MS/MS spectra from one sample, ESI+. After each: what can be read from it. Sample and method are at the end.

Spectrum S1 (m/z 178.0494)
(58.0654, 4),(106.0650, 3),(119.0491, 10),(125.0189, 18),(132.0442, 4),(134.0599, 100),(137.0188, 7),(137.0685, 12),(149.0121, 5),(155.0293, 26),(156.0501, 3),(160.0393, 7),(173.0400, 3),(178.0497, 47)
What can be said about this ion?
Ion formula C9H8NO3+; adduct and structure open. This ion alone may not settle the call. Confidence 0.94. Observed at 2.8 min.
Fragment ions: m/z 119.0491 C8H7O+ (loss of CHNO2); m/z 132.0442 C8H6NO+ (loss of CH2O2); m/z 134.0599 C8H8NO+ (loss of CO2); m/z 160.0393 C9H6NO2+ (loss of H2O); m/z 178.0497 C9H8NO3+ (precursor)

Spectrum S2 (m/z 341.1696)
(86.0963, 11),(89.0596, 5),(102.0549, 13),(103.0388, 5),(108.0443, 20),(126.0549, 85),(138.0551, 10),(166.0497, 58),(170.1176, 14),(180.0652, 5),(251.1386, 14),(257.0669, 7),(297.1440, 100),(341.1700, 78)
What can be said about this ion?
Ion formula C16H25N2O6+; adduct and structure open. Confidence 0.96. Observed at 2.9 min.
Fragment ions: m/z 86.0963 C5H12N+; m/z 89.0596 C4H9O2+; m/z 102.0549 C4H8NO2+; m/z 103.0388 C4H7O3+; m/z 108.0443 C6H6NO+; m/z 126.0549 C6H8NO2+; m/z 138.0551 C7H8NO2+; m/z 166.0497 C8H8NO3+; m/z 170.1176 C9H16NO2+; m/z 180.0652 C9H10NO3+; m/z 251.1386 C13H19N2O3+ (loss of C3H6O3); m/z 297.1440 C14H21N2O5+ (loss of C2H4O); m/z 341.1700 C16H25N2O6+ (precursor)

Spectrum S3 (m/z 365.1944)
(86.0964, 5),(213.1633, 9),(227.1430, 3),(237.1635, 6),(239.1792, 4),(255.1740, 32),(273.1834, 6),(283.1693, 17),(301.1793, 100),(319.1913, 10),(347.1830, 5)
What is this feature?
C20H29O6+; most likely C20H28O6 as [M+H]+. No structure assigned. Confidence 0.94. Observed at 3.0 min.
Fragment ions: m/z 213.1633 C16H21+; m/z 237.1635 C18H21+; m/z 255.1740 C18H23O+; m/z 283.1693 C19H23O2+ (loss of CH6O4); m/z 301.1793 C19H25O3+ (loss of CH2O2 + H2O); m/z 319.1913 C19H27O4+ (loss of CH2O2)
Ranked candidates for C20H28O6 [M+H]+: Gibberellin A100, C=C1C(O)C23CC1(O)CCC2C1(C)CCCC(C)(C(=O)O)C1C3C(=O)O (6%); C=C1CC23CC1(O)CC(O)C2C1(C)CCCC(C)(C(=O)O)C1C3C(=O)O (5%); gibberellin A18, C=C1CC23CC1(O)CCC2C1(C)CCC(O)C(C)(C(=O)O)C1C3C(=O)O (4%); something else (85%)

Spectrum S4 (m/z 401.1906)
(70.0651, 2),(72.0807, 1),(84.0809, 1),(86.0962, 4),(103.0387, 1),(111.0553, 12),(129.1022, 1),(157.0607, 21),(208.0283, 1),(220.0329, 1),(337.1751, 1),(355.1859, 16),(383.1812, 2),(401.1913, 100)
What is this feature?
Best ion formula, uncertain: C18H29N2O8+. Confidence 0.73. Observed at 3.0 min.
Fragment ions: m/z 70.0651 C4H8N+; m/z 72.0807 C4H10N+; m/z 86.0962 C5H12N+; m/z 111.0553 C5H7N2O+; m/z 157.0607 C6H9N2O3+; m/z 337.1751 C17H25N2O5+ (loss of CH2O2 + H2O); m/z 355.1859 C17H27N2O6+ (loss of CH2O2); m/z 383.1812 C18H27N2O7+ (loss of H2O); m/z 401.1913 C18H29N2O8+ (precursor)

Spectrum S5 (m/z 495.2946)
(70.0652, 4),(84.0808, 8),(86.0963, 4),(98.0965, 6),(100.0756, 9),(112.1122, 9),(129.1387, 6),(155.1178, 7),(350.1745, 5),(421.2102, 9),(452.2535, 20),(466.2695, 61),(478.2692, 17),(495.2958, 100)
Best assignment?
C28H39N4O4+; most likely C28H38N4O4 as [M+H]+. No structure assigned. Class: Macrolactams. Confidence 0.97. Observed at 3.0 min.
Fragment ions: m/z 70.0652 C4H8N+; m/z 84.0808 C5H10N+; m/z 86.0963 C5H12N+; m/z 98.0965 C6H12N+; m/z 100.0756 C5H10NO+; m/z 112.1122 C7H14N+; m/z 129.1387 C7H17N2+; m/z 155.1178 C8H15N2O+; m/z 350.1745 C22H24NO3+; m/z 421.2102 C25H29N2O4+ (loss of C3H10N2); m/z 452.2535 C26H34N3O4+ (loss of C2H5N); m/z 466.2695 C27H36N3O4+ (loss of CH3N); m/z 478.2692 C28H36N3O4+ (loss of NH3); m/z 495.2958 C28H39N4O4+ (precursor)
Ranked candidates for C28H38N4O4 [M+H]+: O=C1CC2NCCCNCCCCN(CCCN1)C(=O)CCc1ccc(O)c(c1)Oc1ccc2cc1 (in silico) (18%); something else (82%)

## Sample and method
Species: Pan troglodytes
Mass spectrometer: Q Exactive
Preparation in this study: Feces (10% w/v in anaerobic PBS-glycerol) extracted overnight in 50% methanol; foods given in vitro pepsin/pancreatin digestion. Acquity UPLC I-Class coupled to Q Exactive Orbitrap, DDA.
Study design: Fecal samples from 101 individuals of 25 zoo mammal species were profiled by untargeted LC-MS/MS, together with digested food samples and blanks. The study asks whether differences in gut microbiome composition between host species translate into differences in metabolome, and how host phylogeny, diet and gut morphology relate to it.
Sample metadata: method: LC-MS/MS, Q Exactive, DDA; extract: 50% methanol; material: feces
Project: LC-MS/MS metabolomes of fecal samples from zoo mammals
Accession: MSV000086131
